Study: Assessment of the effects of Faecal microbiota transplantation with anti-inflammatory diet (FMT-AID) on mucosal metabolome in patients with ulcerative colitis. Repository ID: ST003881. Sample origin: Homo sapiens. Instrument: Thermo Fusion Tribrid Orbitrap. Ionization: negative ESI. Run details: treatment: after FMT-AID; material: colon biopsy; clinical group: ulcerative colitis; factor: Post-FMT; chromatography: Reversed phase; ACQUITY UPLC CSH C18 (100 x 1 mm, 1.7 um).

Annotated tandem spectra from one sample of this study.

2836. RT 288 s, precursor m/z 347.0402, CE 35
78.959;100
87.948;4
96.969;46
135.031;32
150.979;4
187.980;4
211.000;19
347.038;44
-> Level 2: Inosine-5'-monophosphate | C10H13N4O8P | [M-H]- | O=c1[nH]cnc2c1ncn2C1OC(COP(=O)(O)O)C(O)C1O

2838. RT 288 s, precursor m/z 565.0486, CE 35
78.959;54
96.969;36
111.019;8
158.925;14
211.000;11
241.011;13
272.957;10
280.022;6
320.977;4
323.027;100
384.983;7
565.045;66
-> Putatively Uridine diphosphate glucose (C15H24N2O17P2, [M-H]-): C1(O)C(O)C(COP(=O)(O)OP(=O)(O)OC2OC(CO)C(O)C(O)C2O)OC1n1ccc(O)nc1=O Isomers are not excluded.

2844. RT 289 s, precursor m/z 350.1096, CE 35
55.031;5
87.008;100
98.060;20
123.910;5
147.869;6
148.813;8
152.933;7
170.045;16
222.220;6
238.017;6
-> C13H20NO10-; most likely C13H21NO10 as [M-H]-. No structure assigned.
Chance of each structure for C13H21NO10 [M-H]-: N-Acetyl-9-O-acetylneuraminic acid, CC(=O)NC1C(O)CC(O)(C(=O)O)OC1C(O)C(O)COC(C)=O 0.47 | 7-O-Acetyl-N-acetylneuraminic acid, CC(=O)NC1C(O)CC(O)(C(=O)O)OC1C(OC(C)=O)C(O)CO 0.10 | CC(=O)NC(C(O)CC(=O)C(=O)O)C(O)C(O)C(O)COC(C)=O 0.05 | CC(=O)NC1C(O)CC(O)(C(=O)O)OC1C(O)C(CO)OC(C)=O 0.04 | CC(=O)NC1C(OC(C)=O)CC(O)(C(=O)O)OC1C(O)C(O)CO 0.03 | not listed 0.31

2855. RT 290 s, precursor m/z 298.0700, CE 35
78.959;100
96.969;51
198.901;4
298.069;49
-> Assigned ions: 96.969 H2O4P-, 78.959 O3P-. C9H17NO8P-; most likely C9H18NO8P as [M-H]-. No structure assigned.
Chance of each structure for C9H18NO8P [M-H]-: O=C(O)C1CCCN1CC(O)C(O)COP(=O)(O)O 0.38 | Phosphopantothenic acid, CC(C)(COP(=O)(O)O)C(O)C(=O)NCCC(=O)O 0.22 | not listed 0.40

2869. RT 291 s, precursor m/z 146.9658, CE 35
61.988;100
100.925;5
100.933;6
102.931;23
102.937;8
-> No confident match or formula.

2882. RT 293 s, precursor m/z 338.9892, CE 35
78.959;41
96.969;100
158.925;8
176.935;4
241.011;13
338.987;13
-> C6H13O12P2-; most likely C6H14O12P2 as [M-H]-. No structure assigned. Likely class: Organooxygen compounds.
Chance of each structure for C6H14O12P2 [M-H]-: Fosfructose, O=P(O)(O)OCC1OC(O)(COP(=O)(O)O)C(O)C1O 0.30 | 1,6-di-O-phosphono-fructose, O=C(COP(=O)(O)O)C(O)C(O)C(O)COP(=O)(O)O 0.14 | Fructose 2,6-bisphosphate, O=P(O)(O)OCC1OC(CO)(OP(=O)(O)O)C(O)C1O 0.13 | not listed 0.43

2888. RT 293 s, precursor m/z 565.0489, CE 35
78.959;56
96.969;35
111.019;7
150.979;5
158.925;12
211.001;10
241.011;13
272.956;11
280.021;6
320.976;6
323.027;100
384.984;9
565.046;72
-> Putatively Uridine diphosphate glucose (C15H24N2O17P2, [M-H]-): O=c1nc(O)ccn1C1OC(COP(=O)(O)OP(=O)(O)OC2OC(CO)C(O)C(O)C2O)C(O)C1O A positional isomer or stereoisomer could give the same spectrum.

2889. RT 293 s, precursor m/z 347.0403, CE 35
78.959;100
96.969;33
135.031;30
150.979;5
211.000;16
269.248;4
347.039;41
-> C10H13N4O8P, seen as [M-H]-. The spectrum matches Inosine-5'-monophosphate, n1c[nH]c(=O)c2ncn(C3OC(COP(=O)(O)O)C(O)C3O)c12 (MSI level 2). Stereochemistry is not determined.

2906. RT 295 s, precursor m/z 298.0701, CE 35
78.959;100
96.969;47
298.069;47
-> C9H17NO8P-; most likely C9H18NO8P as [M-H]-. No structure assigned.
Chance of each structure for C9H18NO8P [M-H]-: O=C(O)C1CCCN1CC(O)C(O)COP(=O)(O)O 0.27 | Phosphopantothenic acid, CC(C)(COP(=O)(O)O)C(O)C(=O)NCCC(=O)O 0.20 | not listed 0.53

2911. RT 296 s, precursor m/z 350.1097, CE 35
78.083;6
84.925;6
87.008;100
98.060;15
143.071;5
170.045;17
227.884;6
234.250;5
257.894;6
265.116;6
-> C13H20NO10-; most likely C13H21NO10 as [M-H]-. No structure assigned.
Chance of each structure for C13H21NO10 [M-H]-: N-Acetyl-9-O-acetylneuraminic acid, CC(=O)NC1C(O)CC(O)(C(=O)O)OC1C(O)C(O)COC(C)=O 0.47 | 7-O-Acetyl-N-acetylneuraminic acid, CC(=O)NC1C(O)CC(O)(C(=O)O)OC1C(OC(C)=O)C(O)CO 0.10 | CC(=O)NC(C(O)CC(=O)C(=O)O)C(O)C(O)C(O)COC(C)=O 0.05 | CC(=O)NC1C(O)CC(O)(C(=O)O)OC1C(O)C(CO)OC(C)=O 0.04 | CC(=O)NC1C(OC(C)=O)CC(O)(C(=O)O)OC1C(O)C(O)CO 0.03 | not listed 0.31

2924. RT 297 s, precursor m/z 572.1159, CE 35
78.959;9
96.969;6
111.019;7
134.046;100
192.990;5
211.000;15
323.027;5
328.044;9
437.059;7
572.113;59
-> Fragments: 211.000 C5H8O7P-, 192.990 C5H6O6P-, 134.046 C5H4N5-, 111.019 C4H3N2O2-, 96.969 H2O4P-, 78.959 O3P-. C19H23N7O12P-; most likely C19H24N7O12P as [M-H]-. No structure assigned.
Chance of each structure for C19H24N7O12P [M-H]-: Nc1ncnc2c1ncn2C1OC(CO)C(OP(=O)(O)OCC2OC(n3ccc(=O)[nH]c3=O)C(O)C2O)C1O 0.48 | Uridylyladenosine, Nc1ncnc2c1ncn2C1OC(COP(=O)(O)OC2C(CO)OC(n3ccc(=O)[nH]c3=O)C2O)C(O)C1O 0.15 | Nc1ncnc2c1ncn2C1OC(CO)C(O)C1OP(=O)(O)OCC1OC(n2ccc(=O)[nH]c2=O)C(O)C1O 0.07 | Nc1ncnc2c1ncn2C1OC(COP(=O)(O)OC2C(O)C(CO)OC2n2ccc(O)nc2=O)C(O)C1O 0.05 | not listed 0.25

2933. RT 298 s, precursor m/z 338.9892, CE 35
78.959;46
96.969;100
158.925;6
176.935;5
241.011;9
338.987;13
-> Fragment formulas: 241.011 C6H10O8P-, 96.969 H2O4P-, 78.959 O3P-. C6H13O12P2-; most likely C6H14O12P2 as [M-H]-. No structure assigned.
Chance of each structure for C6H14O12P2 [M-H]-: Fosfructose, O=P(O)(O)OCC1OC(O)(COP(=O)(O)O)C(O)C1O 0.30 | 1,6-di-O-phosphono-fructose, O=C(COP(=O)(O)O)C(O)C(O)C(O)COP(=O)(O)O 0.14 | Fructose 2,6-bisphosphate, O=P(O)(O)OCC1OC(CO)(OP(=O)(O)O)C(O)C1O 0.13 | not listed 0.43

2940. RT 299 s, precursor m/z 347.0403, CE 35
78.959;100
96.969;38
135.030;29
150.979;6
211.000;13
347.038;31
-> Putatively Inosine-5'-monophosphate (C10H13N4O8P, [M-H]-): O=c1[nH]cnc2c1ncn2C1OC(COP(=O)(O)O)C(O)C1O Stereochemistry is not determined.

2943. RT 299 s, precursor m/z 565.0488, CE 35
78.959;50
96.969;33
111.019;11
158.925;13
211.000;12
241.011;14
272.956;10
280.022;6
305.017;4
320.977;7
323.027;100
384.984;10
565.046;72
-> Diagnostic: 78.959 metaphosphate. C15H24N2O17P2, seen as [M-H]-. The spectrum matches Uridine diphosphate glucose, O=c1nc(O)ccn1C1OC(COP(=O)(O)OP(=O)(O)OC2OC(CO)C(O)C(O)C2O)C(O)C1O (MSI level 2). No standard was run, so an isomer is possible.

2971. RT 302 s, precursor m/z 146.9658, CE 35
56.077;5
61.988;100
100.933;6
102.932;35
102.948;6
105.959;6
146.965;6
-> Unassigned.

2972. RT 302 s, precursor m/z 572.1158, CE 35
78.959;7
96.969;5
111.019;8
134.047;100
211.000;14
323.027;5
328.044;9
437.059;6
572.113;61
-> C19H23N7O12P-; most likely C19H24N7O12P as [M-H]-. No structure assigned.
Chance of each structure for C19H24N7O12P [M-H]-: Nc1ncnc2c1ncn2C1OC(CO)C(OP(=O)(O)OCC2OC(n3ccc(=O)[nH]c3=O)C(O)C2O)C1O 0.48 | Uridylyladenosine, Nc1ncnc2c1ncn2C1OC(COP(=O)(O)OC2C(CO)OC(n3ccc(=O)[nH]c3=O)C2O)C(O)C1O 0.15 | Nc1ncnc2c1ncn2C1OC(CO)C(O)C1OP(=O)(O)OCC1OC(n2ccc(=O)[nH]c2=O)C(O)C1O 0.07 | Nc1ncnc2c1ncn2C1OC(COP(=O)(O)OC2C(O)C(CO)OC2n2ccc(O)nc2=O)C(O)C1O 0.05 | not listed 0.25

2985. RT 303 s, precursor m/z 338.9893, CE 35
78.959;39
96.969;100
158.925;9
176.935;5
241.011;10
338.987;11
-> C6H13O12P2-; most likely C6H14O12P2 as [M-H]-. No structure assigned.
Chance of each structure for C6H14O12P2 [M-H]-: Fosfructose, O=P(O)(O)OCC1OC(O)(COP(=O)(O)O)C(O)C1O 0.30 | 1,6-di-O-phosphono-fructose, O=C(COP(=O)(O)O)C(O)C(O)C(O)COP(=O)(O)O 0.14 | Fructose 2,6-bisphosphate, O=P(O)(O)OCC1OC(CO)(OP(=O)(O)O)C(O)C1O 0.13 | not listed 0.43

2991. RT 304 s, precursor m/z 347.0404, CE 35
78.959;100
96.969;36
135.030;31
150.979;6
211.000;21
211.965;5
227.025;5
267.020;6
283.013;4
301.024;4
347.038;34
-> Level 2: Inosine-5'-monophosphate | C10H13N4O8P | [M-H]- | O=c1[nH]cnc2c1ncn2C1OC(COP(=O)(O)O)C(O)C1O No standard was run, so an isomer is possible.

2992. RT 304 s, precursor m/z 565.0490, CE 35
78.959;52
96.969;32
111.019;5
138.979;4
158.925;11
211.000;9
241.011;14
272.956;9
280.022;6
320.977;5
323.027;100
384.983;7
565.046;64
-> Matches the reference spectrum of Uridine diphosphate glucose. Formula C15H24N2O17P2, ion [M-H]-, structure O=c1nc(O)ccn1C1OC(COP(=O)(O)OP(=O)(O)OC2OC(CO)C(O)C(O)C2O)C(O)C1O. No standard was run, so an isomer is possible.

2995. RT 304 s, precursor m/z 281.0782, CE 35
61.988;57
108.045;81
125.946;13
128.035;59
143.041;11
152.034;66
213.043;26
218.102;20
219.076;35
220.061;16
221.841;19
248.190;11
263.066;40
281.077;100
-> Fragments: 263.066 C12H11N2O5-, 220.061 C11H10NO4-, 219.076 C11H11N2O3-, 152.034 C7H6NO3-, 128.035 C5H6NO3-, 108.045 C6H6NO-. Ion formula C12H13N2O6-; adduct and structure open.
